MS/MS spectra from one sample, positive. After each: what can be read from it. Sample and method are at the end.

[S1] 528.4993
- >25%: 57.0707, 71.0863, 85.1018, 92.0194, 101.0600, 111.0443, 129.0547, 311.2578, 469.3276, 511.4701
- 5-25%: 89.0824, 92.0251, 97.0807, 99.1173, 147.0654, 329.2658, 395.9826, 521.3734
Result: C32H66NO4+; most likely C32H62O4 as [M+NH4]+. No structure assigned. Class: Fatty Acyls. Estimated probability 0.96. RT = 9.8 min.
Chance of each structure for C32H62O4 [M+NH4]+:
bis(11-methyldodecyl) hexanedioate, CC(C)CCCCCCCCCCOC(=O)CCCCC(=O)OCCCCCCCCCCC(C)C, p=0.23
ditridecyl hexanedioate, CCCCCCCCCCCCCOC(=O)CCCCC(=O)OCCCCCCCCCCCCC, p=0.06
bis(3-butylnonyl) hexanedioate, CCCCCCC(CCCC)CCOC(=O)CCCCC(=O)OCCC(CCCC)CCCCCC, p=0.05
something else, p=0.66
Assigned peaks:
57.0707 = C4H9+
71.0863 = C5H11+
85.1018 = C6H13+
92.0251 = C6H4O+•
99.1173 = C7H15+
101.0600 = C5H9O2+
111.0443 = C6H7O2+
129.0547 = C6H9O3+
147.0654 = C6H11O4+

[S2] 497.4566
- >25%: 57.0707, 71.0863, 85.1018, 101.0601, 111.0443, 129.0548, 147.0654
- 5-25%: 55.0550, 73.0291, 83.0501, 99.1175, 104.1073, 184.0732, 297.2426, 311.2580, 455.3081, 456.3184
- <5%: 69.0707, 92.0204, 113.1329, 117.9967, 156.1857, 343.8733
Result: The ion is C31H61O4+. Class: Fatty Acyls. Estimated probability 0.99. RT = 9.6 min.
Assigned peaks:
55.0550 = C4H7+
57.0707 = C4H9+
69.0707 = C5H9+
71.0863 = C5H11+
73.0291 = C3H5O2+
83.0501 = C5H7O+
85.1018 = C6H13+
99.1175 = C7H15+
101.0601 = C5H9O2+
111.0443 = C6H7O2+
113.1329 = C8H17+
129.0548 = C6H9O3+
147.0654 = C6H11O4+
297.2426 = C18H33O3+

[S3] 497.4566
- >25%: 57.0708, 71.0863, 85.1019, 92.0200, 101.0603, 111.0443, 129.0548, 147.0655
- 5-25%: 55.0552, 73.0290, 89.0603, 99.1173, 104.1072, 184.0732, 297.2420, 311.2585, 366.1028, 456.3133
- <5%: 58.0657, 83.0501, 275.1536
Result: The ion is C31H61O4+. Class: Fatty Acyls. Estimated probability 0.99. RT = 9.8 min.
Assigned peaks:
55.0552 = C4H7+
57.0708 = C4H9+
71.0863 = C5H11+
73.0290 = C3H5O2+
83.0501 = C5H7O+
85.1019 = C6H13+
99.1173 = C7H15+
101.0603 = C5H9O2+
111.0443 = C6H7O2+
129.0548 = C6H9O3+
147.0655 = C6H11O4+
311.2585 = C19H35O3+

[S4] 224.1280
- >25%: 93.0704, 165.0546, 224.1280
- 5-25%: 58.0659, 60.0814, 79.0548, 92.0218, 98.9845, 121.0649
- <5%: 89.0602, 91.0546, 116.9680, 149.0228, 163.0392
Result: The ion is C12H18NO3+. Estimated probability 1.00. RT = 9.6 min.
Chance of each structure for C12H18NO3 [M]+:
tyrosine betaine, C[N+](C)(C)C(Cc1ccc(O)cc1)C(=O)O, p=0.10
C[N+](C)(C)CC(OC(=O)O)c1ccccc1 (in silico), p=0.05
something else, p=0.85
Assigned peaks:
58.0659 = C3H8N+
60.0814 = C3H10N+
79.0548 = C6H7+
91.0546 = C7H7+
93.0704 = C7H9+
121.0649 = C8H9O+
165.0546 = C9H9O3+ (C3H9N lost)
224.1280 = C12H18NO3+ precursor

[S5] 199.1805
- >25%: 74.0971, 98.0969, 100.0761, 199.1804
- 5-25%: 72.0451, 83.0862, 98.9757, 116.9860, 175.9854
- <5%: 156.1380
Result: C11H23N2O+; most likely C11H22N2O as [M+H]+. No structure assigned. Estimated probability 0.97. RT = 9.6 min.
Chance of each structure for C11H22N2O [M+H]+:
3-cyclohexyl-1,1-diethylurea, CCN(CC)C(=O)NC1CCCCC1, p=0.14
something else, p=0.86
Assigned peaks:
72.0451 = C3H6NO+
74.0971 = C4H12N+
83.0862 = C6H11+
98.0969 = C6H12N+
100.0761 = C5H10NO+ (C6H13N lost)
199.1804 = C11H23N2O+ precursor

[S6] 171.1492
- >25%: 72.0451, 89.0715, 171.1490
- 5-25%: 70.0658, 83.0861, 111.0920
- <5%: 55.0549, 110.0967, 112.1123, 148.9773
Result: C9H19N2O+; most likely C9H18N2O as [M+H]+. No structure assigned. Estimated probability 0.92. RT = 9.7 min.
Chance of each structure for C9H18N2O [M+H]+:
3-Cyclohexyl-1,1-dimethylurea, CN(C)C(=O)NC1CCCCC1, p=0.28
something else, p=0.72
Assigned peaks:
55.0549 = C4H7+
70.0658 = C4H8N+
72.0451 = C3H6NO+ (C6H13N lost)
83.0861 = C6H11+ (C3H8N2O lost)
89.0715 = C3H9N2O+ (C6H10 lost)
111.0920 = C6H11N2+ (C3H8O lost)
112.1123 = C7H14N+ (C2H5NO lost)
171.1490 = C9H19N2O+ precursor

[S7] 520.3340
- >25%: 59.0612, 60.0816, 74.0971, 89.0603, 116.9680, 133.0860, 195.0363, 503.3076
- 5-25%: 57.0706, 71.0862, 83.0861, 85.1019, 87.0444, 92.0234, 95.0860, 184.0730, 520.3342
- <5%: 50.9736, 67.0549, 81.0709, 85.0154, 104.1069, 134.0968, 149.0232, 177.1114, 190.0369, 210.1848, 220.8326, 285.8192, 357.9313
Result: The ion is C22H50NO12+. Estimated probability 0.91. RT = 9.5 min.
Assigned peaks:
57.0706 = C4H9+
67.0549 = C5H7+
71.0862 = C5H11+
83.0861 = C6H11+
85.1019 = C6H13+
87.0444 = C4H7O2+
89.0603 = C4H9O2+
95.0860 = C7H11+
133.0860 = C6H13O3+
503.3076 = C22H47O12+ (NH3 lost)
520.3342 = C22H50NO12+ precursor

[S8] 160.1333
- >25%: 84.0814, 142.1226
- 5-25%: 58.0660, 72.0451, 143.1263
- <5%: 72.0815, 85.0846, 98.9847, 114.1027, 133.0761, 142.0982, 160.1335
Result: The ion is C8H18NO2+. Estimated probability 1.00. RT = 9.8 min.
Assigned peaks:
58.0660 = C3H8N+
72.0451 = C3H6NO+ (C5H12O lost)
84.0814 = C5H10N+ (C3H8O2 lost)
142.1226 = C8H16NO+ (H2O lost)
160.1335 = C8H18NO2+ precursor

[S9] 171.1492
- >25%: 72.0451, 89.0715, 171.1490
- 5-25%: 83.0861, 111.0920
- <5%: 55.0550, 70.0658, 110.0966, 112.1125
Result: C9H19N2O+; most likely C9H18N2O as [M+H]+. No structure assigned. Estimated probability 0.92. RT = 9.5 min.
Chance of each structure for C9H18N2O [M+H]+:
3-Cyclohexyl-1,1-dimethylurea, CN(C)C(=O)NC1CCCCC1, p=0.28
something else, p=0.72
Assigned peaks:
55.0550 = C4H7+
70.0658 = C4H8N+
72.0451 = C3H6NO+ (C6H13N lost)
83.0861 = C6H11+ (C3H8N2O lost)
89.0715 = C3H9N2O+ (C6H10 lost)
110.0966 = C7H12N+ (C2H7NO lost)
111.0920 = C6H11N2+ (C3H8O lost)
112.1125 = C7H14N+ (C2H5NO lost)
171.1490 = C9H19N2O+ precursor

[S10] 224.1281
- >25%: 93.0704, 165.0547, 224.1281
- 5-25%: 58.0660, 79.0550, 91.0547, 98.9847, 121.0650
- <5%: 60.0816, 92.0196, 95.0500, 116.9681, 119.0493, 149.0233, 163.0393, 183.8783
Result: The ion is C12H18NO3+. Estimated probability 1.00. RT = 9.8 min.
Chance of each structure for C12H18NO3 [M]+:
tyrosine betaine, C[N+](C)(C)C(Cc1ccc(O)cc1)C(=O)O, p=0.10
C[N+](C)(C)CC(OC(=O)O)c1ccccc1 (in silico), p=0.05
something else, p=0.85
Assigned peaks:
58.0660 = C3H8N+
60.0816 = C3H10N+
79.0550 = C6H7+
91.0547 = C7H7+
93.0704 = C7H9+
119.0493 = C8H7O+
121.0650 = C8H9O+
165.0547 = C9H9O3+ (C3H9N lost)
224.1281 = C12H18NO3+ precursor

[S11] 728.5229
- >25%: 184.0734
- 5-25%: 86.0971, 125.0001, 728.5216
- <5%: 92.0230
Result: Lipid: PC 32:3 (C40H74NO8P, [M+H]+). Only the total of carbons and double bonds is known. RT = 9.8 min.
Assigned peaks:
86.0971 = C5H12N+
125.0001 = C2H6O4P+
184.0734 = C5H15NO4P+
728.5216 = C40H75NO8P+ precursor

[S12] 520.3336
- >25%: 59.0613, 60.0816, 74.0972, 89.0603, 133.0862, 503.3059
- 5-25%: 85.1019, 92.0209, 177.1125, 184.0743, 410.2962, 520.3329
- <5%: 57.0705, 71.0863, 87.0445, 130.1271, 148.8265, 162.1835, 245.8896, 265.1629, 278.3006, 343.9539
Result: The ion is C22H50NO12+. Class: Organooxygen compounds. Estimated probability 0.95. RT = 9.7 min.
Assigned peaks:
85.1019 = C6H13+
87.0445 = C4H7O2+
89.0603 = C4H9O2+
133.0862 = C6H13O3+
177.1125 = C8H17O4+
520.3329 = C22H50NO12+ precursor

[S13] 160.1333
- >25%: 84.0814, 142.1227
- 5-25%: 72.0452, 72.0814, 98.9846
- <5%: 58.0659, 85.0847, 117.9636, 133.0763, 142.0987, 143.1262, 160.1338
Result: The ion is C8H18NO2+. Estimated probability 1.00. RT = 9.6 min.
Assigned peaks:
72.0452 = C3H6NO+ (C5H12O lost)
72.0814 = C4H10N+ (C4H8O2 lost)
84.0814 = C5H10N+ (C3H8O2 lost)
142.1227 = C8H16NO+ (H2O lost)
160.1338 = C8H18NO2+ precursor

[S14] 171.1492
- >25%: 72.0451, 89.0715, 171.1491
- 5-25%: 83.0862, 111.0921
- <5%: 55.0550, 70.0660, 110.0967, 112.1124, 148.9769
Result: C9H19N2O+; most likely C9H18N2O as [M+H]+. No structure assigned. Estimated probability 0.92. RT = 9.8 min.
Chance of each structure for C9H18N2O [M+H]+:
3-Cyclohexyl-1,1-dimethylurea, CN(C)C(=O)NC1CCCCC1, p=0.28
something else, p=0.72
Assigned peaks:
70.0660 = C4H8N+
72.0451 = C3H6NO+ (C6H13N lost)
83.0862 = C6H11+ (C3H8N2O lost)
89.0715 = C3H9N2O+ (C6H10 lost)
110.0967 = C7H12N+ (C2H7NO lost)
111.0921 = C6H11N2+ (C3H8O lost)
171.1491 = C9H19N2O+ precursor

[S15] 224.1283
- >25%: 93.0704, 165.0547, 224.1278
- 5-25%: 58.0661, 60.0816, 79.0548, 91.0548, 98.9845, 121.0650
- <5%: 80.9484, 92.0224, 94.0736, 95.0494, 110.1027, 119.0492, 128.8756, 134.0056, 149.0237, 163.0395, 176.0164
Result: The ion is C12H18NO3+. Estimated probability 1.00. RT = 9.5 min.
Chance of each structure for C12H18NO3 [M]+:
tyrosine betaine, C[N+](C)(C)C(Cc1ccc(O)cc1)C(=O)O, p=0.10
C[N+](C)(C)CC(OC(=O)O)c1ccccc1 (in silico), p=0.05
something else, p=0.85
Assigned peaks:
58.0661 = C3H8N+
60.0816 = C3H10N+
79.0548 = C6H7+
91.0548 = C7H7+
93.0704 = C7H9+
95.0494 = C6H7O+
119.0492 = C8H7O+
121.0650 = C8H9O+
165.0547 = C9H9O3+ (C3H9N lost)
224.1278 = C12H18NO3+ precursor

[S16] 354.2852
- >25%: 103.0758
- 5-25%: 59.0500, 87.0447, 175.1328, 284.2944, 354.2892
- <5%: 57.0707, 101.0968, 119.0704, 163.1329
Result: C17H40NO6+; most likely C17H36O6 as [M+NH4]+. No structure assigned. Class: Organooxygen compounds. Estimated probability 0.95. RT = 9.5 min.
Chance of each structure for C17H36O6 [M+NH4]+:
CCCCOCCOCCOCOCCOCCOCCCC, p=0.42
something else, p=0.58
Assigned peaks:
57.0707 = C4H9+
59.0500 = C3H7O+
87.0447 = C4H7O2+
103.0758 = C5H11O2+
175.1328 = C9H19O3+
354.2892 = C17H40NO6+ precursor

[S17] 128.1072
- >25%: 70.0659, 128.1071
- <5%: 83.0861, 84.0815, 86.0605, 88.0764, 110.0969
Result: The ion is C7H14NO+. Estimated probability 0.99. RT = 9.9 min.
Assigned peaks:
70.0659 = C4H8N+ (C3H6O lost)
84.0815 = C5H10N+ (C2H4O lost)
110.0969 = C7H12N+ (H2O lost)
128.1071 = C7H14NO+ precursor

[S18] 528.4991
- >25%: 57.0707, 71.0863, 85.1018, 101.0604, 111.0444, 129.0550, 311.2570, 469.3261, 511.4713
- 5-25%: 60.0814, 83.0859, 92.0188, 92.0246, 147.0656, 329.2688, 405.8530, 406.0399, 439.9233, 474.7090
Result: C32H66NO4+; most likely C32H62O4 as [M+NH4]+. No structure assigned. Class: Fatty Acyls. Estimated probability 0.96. RT = 9.7 min.
Chance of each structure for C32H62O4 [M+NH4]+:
bis(11-methyldodecyl) hexanedioate, CC(C)CCCCCCCCCCOC(=O)CCCCC(=O)OCCCCCCCCCCC(C)C, p=0.23
ditridecyl hexanedioate, CCCCCCCCCCCCCOC(=O)CCCCC(=O)OCCCCCCCCCCCCC, p=0.06
bis(3-butylnonyl) hexanedioate, CCCCCCC(CCCC)CCOC(=O)CCCCC(=O)OCCC(CCCC)CCCCCC, p=0.05
something else, p=0.66
Assigned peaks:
57.0707 = C4H9+
71.0863 = C5H11+
83.0859 = C6H11+
85.1018 = C6H13+
101.0604 = C5H9O2+
111.0444 = C6H7O2+
129.0550 = C6H9O3+
147.0656 = C6H11O4+
329.2688 = C19H37O4+

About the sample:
Sample origin: Homo sapiens
Instrument: Q-Exactive MS
Study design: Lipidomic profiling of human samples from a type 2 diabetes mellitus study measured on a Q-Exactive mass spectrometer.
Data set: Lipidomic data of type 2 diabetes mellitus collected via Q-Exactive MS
